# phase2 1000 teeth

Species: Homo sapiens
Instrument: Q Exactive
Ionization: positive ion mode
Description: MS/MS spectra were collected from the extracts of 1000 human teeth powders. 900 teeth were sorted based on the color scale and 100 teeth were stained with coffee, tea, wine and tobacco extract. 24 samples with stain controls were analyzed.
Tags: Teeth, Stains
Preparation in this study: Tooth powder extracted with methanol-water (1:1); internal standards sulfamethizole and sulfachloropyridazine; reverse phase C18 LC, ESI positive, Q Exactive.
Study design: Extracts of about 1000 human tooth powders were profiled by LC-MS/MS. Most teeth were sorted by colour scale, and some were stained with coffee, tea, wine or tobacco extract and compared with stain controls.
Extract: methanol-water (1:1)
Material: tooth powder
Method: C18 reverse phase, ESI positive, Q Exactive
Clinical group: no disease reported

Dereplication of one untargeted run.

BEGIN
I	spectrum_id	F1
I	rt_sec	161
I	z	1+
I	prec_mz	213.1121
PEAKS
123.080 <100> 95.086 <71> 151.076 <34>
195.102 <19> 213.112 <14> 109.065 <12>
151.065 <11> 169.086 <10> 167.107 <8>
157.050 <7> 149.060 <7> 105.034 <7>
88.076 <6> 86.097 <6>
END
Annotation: Level 3: related to the [M+H]+ ion of Cantharidin, CC12C(=O)OC(=O)C1(C)C1CCC2O1, with +CH4 (+16.0313 Da). (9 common, 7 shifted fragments) Likely C11H16O4, observed as [M+H]+. The formula is firmer than the structure.
Peak formulas, by exact mass: 95.086 C7H11+; 109.065 C7H9O+; 123.080 C8H11O+ loss of C3H6O3; 151.076 C9H11O2+ loss of C2H6O2; 167.107 C10H15O2+ loss of CH2O2; 169.086 C9H13O3+ loss of C2H4O; 195.102 C11H15O3+ loss of H2O; 213.112 C11H17O4+ (precursor)

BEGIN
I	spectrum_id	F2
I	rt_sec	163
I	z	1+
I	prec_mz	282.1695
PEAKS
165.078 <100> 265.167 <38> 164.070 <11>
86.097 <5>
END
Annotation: Best ion formula, uncertain: C15H24NO4+.
Peak formulas, by exact mass: 86.097 C5H12N+; 164.070 C9H10NO2+; 165.078 C9H11NO2+•; 265.167 C15H23NO3+•

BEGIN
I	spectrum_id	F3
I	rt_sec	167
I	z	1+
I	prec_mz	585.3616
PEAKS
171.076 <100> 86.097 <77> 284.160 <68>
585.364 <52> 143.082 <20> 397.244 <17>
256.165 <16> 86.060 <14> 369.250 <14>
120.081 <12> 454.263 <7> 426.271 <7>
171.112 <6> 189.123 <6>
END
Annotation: C27H49N6O8+; most likely C27H48N6O8 as [M+H]+. No structure assigned.
Peak formulas, by exact mass: 86.060 C4H8NO+; 86.097 C5H12N+; 120.081 C8H10N+; 143.082 C6H11N2O2+; 171.076 C7H11N2O3+; 171.112 C8H15N2O2+; 189.123 C8H17N2O3+; 256.165 C12H22N3O3+; 284.160 C13H22N3O4+; 397.244 C19H33N4O5+; 426.271 C20H36N5O5+; 585.364 C27H49N6O8+ (precursor)

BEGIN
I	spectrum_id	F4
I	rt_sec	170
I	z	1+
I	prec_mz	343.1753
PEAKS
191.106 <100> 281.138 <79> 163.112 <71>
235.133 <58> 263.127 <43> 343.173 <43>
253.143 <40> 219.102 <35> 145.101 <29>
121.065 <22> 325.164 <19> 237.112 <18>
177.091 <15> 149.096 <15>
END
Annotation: Composition C17H27O7+; not identified further.
Peak formulas, by exact mass: 121.065 C8H9O+; 145.101 C11H13+; 149.096 C10H13O+; 163.112 C11H15O+; 177.091 C11H13O2+; 191.106 C12H15O2+; 235.133 C14H19O3+; 237.112 C13H17O4+; 253.143 C14H21O4+ loss of C3H6O3; 263.127 C15H19O4+ loss of C2H8O3; 281.138 C15H21O5+ loss of C2H6O2; 325.164 C17H25O6+ loss of H2O; 343.173 C17H27O7+ (precursor)

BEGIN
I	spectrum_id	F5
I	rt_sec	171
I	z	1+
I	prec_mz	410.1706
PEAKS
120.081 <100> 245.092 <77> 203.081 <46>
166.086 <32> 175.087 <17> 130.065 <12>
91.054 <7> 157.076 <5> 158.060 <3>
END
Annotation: C22H24N3O5+; most likely C22H23N3O5 as [M+H]+. No structure assigned. Likely class: Carboxylic acids and derivatives.
Chance of each structure for C22H23N3O5 [M+H]+: O=C(CC1NC(=O)C(Cc2ccccc2)NC1=O)NC(Cc1ccccc1)C(=O)O (in silico): 17%; other: 83%
Peak formulas, by exact mass: 91.054 C7H7+; 120.081 C8H10N+; 130.065 C9H8N+; 157.076 C10H9N2+; 166.086 C9H12NO2+; 175.087 C10H11N2O+; 203.081 C11H11N2O2+; 245.092 C13H13N2O3+

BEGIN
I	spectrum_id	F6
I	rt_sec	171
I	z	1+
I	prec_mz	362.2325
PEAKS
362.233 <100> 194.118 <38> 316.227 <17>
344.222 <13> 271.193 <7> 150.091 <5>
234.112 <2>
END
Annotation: C21H32NO4+; most likely C21H31NO4 as [M+H]+. No structure assigned.
Peak formulas, by exact mass: 150.091 C9H12NO+; 194.118 C11H16NO2+; 234.112 C13H16NO3+; 271.193 C18H25NO+•; 316.227 C20H30NO2+ loss of CH2O2; 344.222 C21H30NO3+ loss of H2O; 362.233 C21H32NO4+ (precursor)

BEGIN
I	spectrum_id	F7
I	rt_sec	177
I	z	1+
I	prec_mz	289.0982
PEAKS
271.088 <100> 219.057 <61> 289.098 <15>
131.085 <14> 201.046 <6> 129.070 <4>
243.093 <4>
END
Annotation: C16H18O3P+; most likely C16H17O3P as [M+H]+. No structure assigned. Likely class: Benzene and substituted derivatives.
Chance of each structure for C16H17O3P [M+H]+: 3-diphenylphosphoryl-2-methylpropanoic acid, CC(CP(=O)(c1ccccc1)c1ccccc1)C(=O)O: 17%; 2-diphenylphosphorylbutanoic acid, CCC(C(=O)O)P(=O)(c1ccccc1)c1ccccc1: 12%; 2-diphenylphosphoryl-1-[(2S)-oxiran-2-yl]ethanol, O=P(CC(O)C1CO1)(c1ccccc1)c1ccccc1: 8%; 4-diphenylphosphorylbut-3-ene-1,2-diol, O=P(C=CC(O)CO)(c1ccccc1)c1ccccc1: 7%; other: 56%
Peak formulas, by exact mass: 129.070 C10H9+; 131.085 C10H11+; 289.098 C16H18O3P+ (precursor)

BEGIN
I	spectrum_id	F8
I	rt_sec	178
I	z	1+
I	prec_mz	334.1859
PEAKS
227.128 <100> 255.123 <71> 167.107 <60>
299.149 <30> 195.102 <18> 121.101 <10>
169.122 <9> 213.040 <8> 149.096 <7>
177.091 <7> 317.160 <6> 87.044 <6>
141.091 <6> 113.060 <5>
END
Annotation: C15H28NO7+; most likely C15H24O7 as [M+NH4]+. No structure assigned.
Peak formulas, by exact mass: 87.044 C4H7O2+; 113.060 C6H9O2+; 121.101 C9H13+; 141.091 C8H13O2+; 149.096 C10H13O+; 167.107 C10H15O2+; 169.122 C10H17O2+; 177.091 C11H13O2+; 227.128 C12H19O4+; 255.123 C13H19O5+ loss of C2H9NO2; 299.149 C15H23O6+ loss of H2O + NH3; 317.160 C15H25O7+ loss of NH3

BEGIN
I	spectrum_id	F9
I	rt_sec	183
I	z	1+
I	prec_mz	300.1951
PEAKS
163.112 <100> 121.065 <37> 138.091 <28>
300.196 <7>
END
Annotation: C19H26NO2+; most likely C19H25NO2 as [M+H]+. No structure assigned.
Peak formulas, by exact mass: 121.065 C8H9O+; 138.091 C8H12NO+; 163.112 C11H15O+; 300.196 C19H26NO2+ (precursor)

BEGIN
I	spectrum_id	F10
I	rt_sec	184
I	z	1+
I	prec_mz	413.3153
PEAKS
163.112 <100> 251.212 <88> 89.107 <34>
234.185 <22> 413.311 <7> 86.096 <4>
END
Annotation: C26H41N2O2+; most likely C26H40N2O2 as [M+H]+. No structure assigned. Likely class: Benzene and substituted derivatives.
Peak formulas, by exact mass: 89.107 C4H13N2+; 163.112 C11H15O+; 234.185 C15H24NO+; 251.212 C15H27N2O+; 413.311 C26H41N2O2+ (precursor)

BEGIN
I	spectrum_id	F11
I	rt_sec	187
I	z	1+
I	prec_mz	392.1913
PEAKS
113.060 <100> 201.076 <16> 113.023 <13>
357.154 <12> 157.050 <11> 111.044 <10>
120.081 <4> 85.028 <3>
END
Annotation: C17H30NO9+; most likely C17H26O9 as [M+NH4]+. No structure assigned. Likely class: Carboxylic acids and derivatives.
Peak formulas, by exact mass: 111.044 C6H7O2+; 113.023 C5H5O3+; 113.060 C6H9O2+; 157.050 C7H9O4+; 201.076 C9H13O5+; 357.154 C17H25O8+ loss of H2O + NH3

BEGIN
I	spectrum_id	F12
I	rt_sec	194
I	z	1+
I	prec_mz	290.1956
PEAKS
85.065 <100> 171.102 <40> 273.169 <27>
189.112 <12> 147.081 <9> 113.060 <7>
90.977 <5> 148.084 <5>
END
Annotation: Composition C14H28NO5+; not identified further.
Peak formulas, by exact mass: 85.065 C5H9O+; 113.060 C6H9O2+; 147.081 C10H11O+; 171.102 C9H15O3+; 189.112 C9H17O4+; 273.169 C14H25O5+ loss of NH3

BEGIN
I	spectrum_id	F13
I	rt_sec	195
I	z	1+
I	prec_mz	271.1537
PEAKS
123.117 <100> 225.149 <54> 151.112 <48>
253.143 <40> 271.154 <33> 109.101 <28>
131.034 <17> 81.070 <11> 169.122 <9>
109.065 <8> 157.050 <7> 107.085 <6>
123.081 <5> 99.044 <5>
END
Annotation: Composition C14H23O5+; not identified further.
Peak formulas, by exact mass: 81.070 C6H9+; 99.044 C5H7O2+; 107.085 C8H11+; 109.065 C7H9O+; 109.101 C8H13+; 123.081 C8H11O+; 123.117 C9H15+; 131.034 C5H7O4+; 151.112 C10H15O+; 157.050 C7H9O4+; 169.122 C10H17O2+; 225.149 C13H21O3+ loss of CH2O2; 253.143 C14H21O4+ loss of H2O; 271.154 C14H23O5+ (precursor)

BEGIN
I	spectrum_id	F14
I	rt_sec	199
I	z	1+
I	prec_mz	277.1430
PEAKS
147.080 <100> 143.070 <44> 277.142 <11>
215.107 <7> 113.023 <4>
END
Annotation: Composition C16H21O4+; not identified further.
Peak formulas, by exact mass: 143.070 C7H11O3+; 147.080 C10H11O+; 215.107 C14H15O2+ loss of C2H6O2; 277.142 C16H21O4+ (precursor)

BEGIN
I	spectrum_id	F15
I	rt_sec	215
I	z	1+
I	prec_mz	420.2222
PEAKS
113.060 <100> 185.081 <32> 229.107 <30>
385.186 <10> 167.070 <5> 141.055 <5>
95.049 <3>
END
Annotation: C19H34NO9+; most likely C19H30O9 as [M+NH4]+. No structure assigned.
Peak formulas, by exact mass: 113.060 C6H9O2+; 141.055 C7H9O3+; 167.070 C9H11O3+; 185.081 C9H13O4+; 229.107 C11H17O5+; 385.186 C19H29O8+ loss of H2O + NH3

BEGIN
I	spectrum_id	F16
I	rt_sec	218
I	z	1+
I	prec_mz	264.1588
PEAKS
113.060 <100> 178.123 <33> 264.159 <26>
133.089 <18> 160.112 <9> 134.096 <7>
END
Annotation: Composition C15H22NO3+; not identified further.
Peak formulas, by exact mass: 113.060 C6H9O2+; 134.096 C9H12N+; 160.112 C11H14N+; 178.123 C11H16NO+ loss of C4H6O2; 264.159 C15H22NO3+ (precursor)

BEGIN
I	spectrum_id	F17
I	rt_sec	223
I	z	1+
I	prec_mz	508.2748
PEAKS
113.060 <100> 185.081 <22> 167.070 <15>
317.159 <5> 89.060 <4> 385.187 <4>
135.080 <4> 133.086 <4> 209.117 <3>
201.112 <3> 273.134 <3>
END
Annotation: C23H42NO11+; most likely C23H38O11 as [M+NH4]+. No structure assigned.
Peak formulas, by exact mass: 89.060 C4H9O2+; 113.060 C6H9O2+; 167.070 C9H11O3+; 185.081 C9H13O4+; 317.159 C15H25O7+

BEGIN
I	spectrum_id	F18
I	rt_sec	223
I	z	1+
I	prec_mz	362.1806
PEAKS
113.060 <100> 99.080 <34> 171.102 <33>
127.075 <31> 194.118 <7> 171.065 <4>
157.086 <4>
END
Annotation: C16H28NO8+; most likely C16H24O8 as [M+NH4]+. No structure assigned.
Peak formulas, by exact mass: 99.080 C6H11O+; 113.060 C6H9O2+; 127.075 C7H11O2+; 171.065 C8H11O4+; 171.102 C9H15O3+; 194.118 C11H16NO2+

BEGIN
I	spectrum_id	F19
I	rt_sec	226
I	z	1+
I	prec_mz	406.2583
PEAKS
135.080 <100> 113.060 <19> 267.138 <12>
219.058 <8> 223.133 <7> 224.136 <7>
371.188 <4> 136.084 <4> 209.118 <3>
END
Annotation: C23H36NO5+; most likely C23H32O5 as [M+NH4]+. No structure assigned. Likely class: Benzene and substituted derivatives.
Chance of each structure for C23H32O5 [M+NH4]+: CCC(O)COc1ccc(C(C)(C)c2ccc(OCC(O)COC)cc2)cc1: 10%; COCC(O)COc1ccc(C(C)(C)c2ccc(OCC(C)CO)cc2)cc1: 6%; other: 84%
Peak formulas, by exact mass: 113.060 C6H9O2+; 135.080 C9H11O+; 223.133 C13H19O3+

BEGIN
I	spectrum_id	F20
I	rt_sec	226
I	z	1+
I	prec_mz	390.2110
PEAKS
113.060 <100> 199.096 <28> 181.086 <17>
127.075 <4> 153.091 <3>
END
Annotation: C18H32NO8+; most likely C18H28O8 as [M+NH4]+. No structure assigned. Likely class: Carboxylic acids and derivatives.
Chance of each structure for C18H28O8 [M+NH4]+: C=C(C)C(=O)OCCOCCOCCOC(=O)C1CCCCC1C(=O)O (in silico): 8%; C=C(C)C(=O)OCCOCCOCCOC(=O)C1CCC(C(=O)O)CC1 (in silico): 8%; other: 84%
Peak formulas, by exact mass: 113.060 C6H9O2+; 127.075 C7H11O2+; 181.086 C10H13O3+; 199.096 C10H15O4+

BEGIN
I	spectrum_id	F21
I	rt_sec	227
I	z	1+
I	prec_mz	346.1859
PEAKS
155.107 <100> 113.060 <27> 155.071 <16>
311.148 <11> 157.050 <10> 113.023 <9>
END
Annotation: C16H28NO7+; most likely C16H24O7 as [M+NH4]+. No structure assigned.
Peak formulas, by exact mass: 113.023 C5H5O3+; 113.060 C6H9O2+; 155.071 C8H11O3+; 155.107 C9H15O2+; 157.050 C7H9O4+; 311.148 C16H23O6+ loss of H2O + NH3

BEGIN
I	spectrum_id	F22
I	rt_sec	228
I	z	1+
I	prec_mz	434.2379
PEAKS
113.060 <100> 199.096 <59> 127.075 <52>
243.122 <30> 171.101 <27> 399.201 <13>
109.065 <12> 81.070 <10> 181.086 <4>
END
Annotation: C20H36NO9+; most likely C20H32O9 as [M+NH4]+. No structure assigned. Likely class: Carboxylic acids and derivatives.
Peak formulas, by exact mass: 81.070 C6H9+; 109.065 C7H9O+; 113.060 C6H9O2+; 127.075 C7H11O2+; 171.101 C9H15O3+; 181.086 C10H13O3+; 199.096 C10H15O4+; 243.122 C12H19O5+; 399.201 C20H31O8+ loss of H2O + NH3

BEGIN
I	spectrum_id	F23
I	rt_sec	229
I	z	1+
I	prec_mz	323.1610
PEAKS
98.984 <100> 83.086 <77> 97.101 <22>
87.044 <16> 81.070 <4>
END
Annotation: C14H28O6P+; most likely C14H27O6P as [M+H]+. No structure assigned.
Chance of each structure for C14H27O6P [M+H]+: 10-Methacryloyloxydecyl dihydrogen phosphate, C=C(C)C(=O)OCCCCCCCCCCOP(=O)(O)O: 46%; 10-phosphonooxydecyl but-2-enoate, CC=CC(=O)OCCCCCCCCCCOP(=O)(O)O: 10%; 2-phosphonooxydecyl 2-methylprop-2-enoate, C=C(C)C(=O)OCC(CCCCCCCC)OP(=O)(O)O: 3%; other: 41%
Peak formulas, by exact mass: 81.070 C6H9+; 83.086 C6H11+; 87.044 C4H7O2+; 97.101 C7H13+; 98.984 H4O4P+

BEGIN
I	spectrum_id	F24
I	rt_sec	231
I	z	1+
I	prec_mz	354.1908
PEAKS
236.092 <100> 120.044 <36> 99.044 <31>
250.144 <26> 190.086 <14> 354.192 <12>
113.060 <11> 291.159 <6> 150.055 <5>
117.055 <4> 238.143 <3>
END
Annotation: C18H28NO6+; most likely C18H27NO6 as [M+H]+. No structure assigned.
Peak formulas, by exact mass: 99.044 C5H7O2+; 113.060 C6H9O2+; 117.055 C5H9O3+; 120.044 C7H6NO+; 150.055 C8H8NO2+; 190.086 C11H12NO2+; 236.092 C12H14NO4+; 250.144 C14H20NO3+; 291.159 C17H23O4+ loss of CH5NO2; 354.192 C18H28NO6+ (precursor)

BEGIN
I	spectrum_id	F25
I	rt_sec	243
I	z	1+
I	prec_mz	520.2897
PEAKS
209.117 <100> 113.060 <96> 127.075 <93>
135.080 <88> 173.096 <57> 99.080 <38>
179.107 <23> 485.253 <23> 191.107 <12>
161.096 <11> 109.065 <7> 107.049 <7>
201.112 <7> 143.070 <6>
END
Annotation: C28H42NO8+; most likely C28H38O8 as [M+NH4]+. No structure assigned.
Peak formulas, by exact mass: 99.080 C6H11O+; 107.049 C7H7O+; 109.065 C7H9O+; 113.060 C6H9O2+; 127.075 C7H11O2+; 135.080 C9H11O+; 143.070 C7H11O3+; 161.096 C11H13O+; 173.096 C12H13O+; 179.107 C11H15O2+; 191.107 C12H15O2+; 201.112 C10H17O4+; 209.117 C12H17O3+; 485.253 C28H37O7+ loss of H2O + NH3

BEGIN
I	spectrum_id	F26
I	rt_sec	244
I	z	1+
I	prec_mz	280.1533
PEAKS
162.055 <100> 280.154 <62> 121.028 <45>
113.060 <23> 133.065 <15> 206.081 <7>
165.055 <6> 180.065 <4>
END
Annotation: Best ion formula, uncertain: C15H22NO4+.
Peak formulas, by exact mass: 113.060 C6H9O2+; 121.028 C7H5O2+; 133.065 C9H9O+; 162.055 C9H8NO2+; 165.055 C9H9O3+; 180.065 C9H10NO3+; 206.081 C11H12NO3+ loss of C4H10O; 280.154 C15H22NO4+ (precursor)

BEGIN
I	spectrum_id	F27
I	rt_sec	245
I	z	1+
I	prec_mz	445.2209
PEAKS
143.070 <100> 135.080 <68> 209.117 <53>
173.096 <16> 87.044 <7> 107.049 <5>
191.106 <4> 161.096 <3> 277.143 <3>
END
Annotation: C25H33O7+; most likely C25H32O7 as [M+H]+. No structure assigned. Likely class: Benzene and substituted derivatives.
Chance of each structure for C25H32O7 [M+H]+: C=C(C)C(=O)OCC(O)COc1ccc(C(C)(C)c2ccc(OCC(O)CO)cc2)cc1 (in silico): 19%; CC=CC(=O)OCC(O)COc1ccc(C(C)(C)c2ccc(OCC(O)CO)cc2)cc1 (in silico): 3%; other: 78%
Peak formulas, by exact mass: 87.044 C4H7O2+; 107.049 C7H7O+; 135.080 C9H11O+; 143.070 C7H11O3+; 173.096 C12H13O+; 191.106 C12H15O2+; 209.117 C12H17O3+

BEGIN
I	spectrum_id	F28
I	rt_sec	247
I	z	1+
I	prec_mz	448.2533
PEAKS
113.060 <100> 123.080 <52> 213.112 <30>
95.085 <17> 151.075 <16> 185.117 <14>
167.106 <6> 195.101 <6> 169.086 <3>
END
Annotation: C21H38NO9+; most likely C21H34O9 as [M+NH4]+. No structure assigned. Likely class: Carboxylic acids and derivatives.
Peak formulas, by exact mass: 95.085 C7H11+; 113.060 C6H9O2+; 123.080 C8H11O+; 151.075 C9H11O2+; 167.106 C10H15O2+; 185.117 C10H17O3+; 195.101 C11H15O3+; 213.112 C11H17O4+

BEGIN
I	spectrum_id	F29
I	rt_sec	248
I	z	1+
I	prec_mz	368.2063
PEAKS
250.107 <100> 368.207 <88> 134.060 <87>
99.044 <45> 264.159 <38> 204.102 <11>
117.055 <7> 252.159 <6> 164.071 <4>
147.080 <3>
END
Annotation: C19H30NO6+; most likely C19H29NO6 as [M+H]+. No structure assigned. Likely class: Benzene and substituted derivatives.
Peak formulas, by exact mass: 99.044 C5H7O2+; 117.055 C5H9O3+; 134.060 C8H8NO+; 204.102 C12H14NO2+; 250.107 C13H16NO4+; 252.159 C14H22NO3+; 264.159 C15H22NO3+; 368.207 C19H30NO6+ (precursor)

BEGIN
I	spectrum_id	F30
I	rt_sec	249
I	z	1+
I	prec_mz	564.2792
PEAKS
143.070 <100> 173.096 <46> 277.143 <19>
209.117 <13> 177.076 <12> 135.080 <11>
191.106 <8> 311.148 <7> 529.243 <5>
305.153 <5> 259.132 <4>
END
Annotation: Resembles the [M+NH4]+ spectrum of {(Propane-2,2-diyl)bis[(4,1-phenylene)oxy]-2-hydroxypropane-3,1-diyl} bis(2-methylprop-2-enoate) (C=C(C)C(=O)OCC(O)COc1ccc(C(C)(C)c2ccc(OCC(O)COC(=O)C(=C)C)cc2)cc1, m/z 530.2748); the precursor differs by +H2O2. (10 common, 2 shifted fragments) Formula C29H38O10, [M+NH4]+. The scaffold is a hypothesis.
Peak formulas, by exact mass: 135.080 C9H11O+; 143.070 C7H11O3+; 173.096 C12H13O+; 177.076 C7H13O5+; 191.106 C12H15O2+; 209.117 C12H17O3+; 259.132 C16H19O3+; 277.143 C16H21O4+; 305.153 C21H21O2+; 311.148 C16H23O6+; 529.243 C29H37O9+ loss of H2O + NH3

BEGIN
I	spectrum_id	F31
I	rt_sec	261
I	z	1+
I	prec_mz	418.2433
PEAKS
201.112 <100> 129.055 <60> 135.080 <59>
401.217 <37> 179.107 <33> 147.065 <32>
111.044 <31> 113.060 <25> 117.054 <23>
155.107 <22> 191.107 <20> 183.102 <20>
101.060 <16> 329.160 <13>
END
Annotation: Composition C20H36NO8+; not identified further.
Peak formulas, by exact mass: 101.060 C5H9O2+; 111.044 C6H7O2+; 113.060 C6H9O2+; 117.054 C5H9O3+; 129.055 C6H9O3+; 135.080 C9H11O+; 147.065 C6H11O4+; 155.107 C9H15O2+; 179.107 C11H15O2+; 183.102 C10H15O3+; 191.107 C12H15O2+; 201.112 C10H17O4+; 329.160 C16H25O7+ loss of C4H11NO; 401.217 C20H33O8+ loss of NH3

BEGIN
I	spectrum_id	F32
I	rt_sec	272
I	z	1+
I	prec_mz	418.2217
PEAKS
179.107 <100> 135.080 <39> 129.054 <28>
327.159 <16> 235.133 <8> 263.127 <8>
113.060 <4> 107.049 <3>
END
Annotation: C23H32NO6+; most likely C23H28O6 as [M+NH4]+. No structure assigned.
Peak formulas, by exact mass: 129.054 C6H9O3+; 135.080 C9H11O+; 179.107 C11H15O2+; 235.133 C14H19O3+; 263.127 C15H19O4+; 327.159 C20H23O4+ loss of C3H9NO2

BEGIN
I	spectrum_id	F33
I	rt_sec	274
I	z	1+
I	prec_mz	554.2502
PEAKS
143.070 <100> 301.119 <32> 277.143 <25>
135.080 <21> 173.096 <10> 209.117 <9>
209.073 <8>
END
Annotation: C28H41ClNO8+; most likely C28H37ClO8 as [M+NH4]+. No structure assigned. Likely class: Benzene and substituted derivatives.
Peak formulas, by exact mass: 135.080 C9H11O+; 143.070 C7H11O3+; 173.096 C12H13O+; 209.073 C12H14ClO+; 209.117 C12H17O3+; 277.143 C16H21O4+; 301.119 C15H22ClO4+
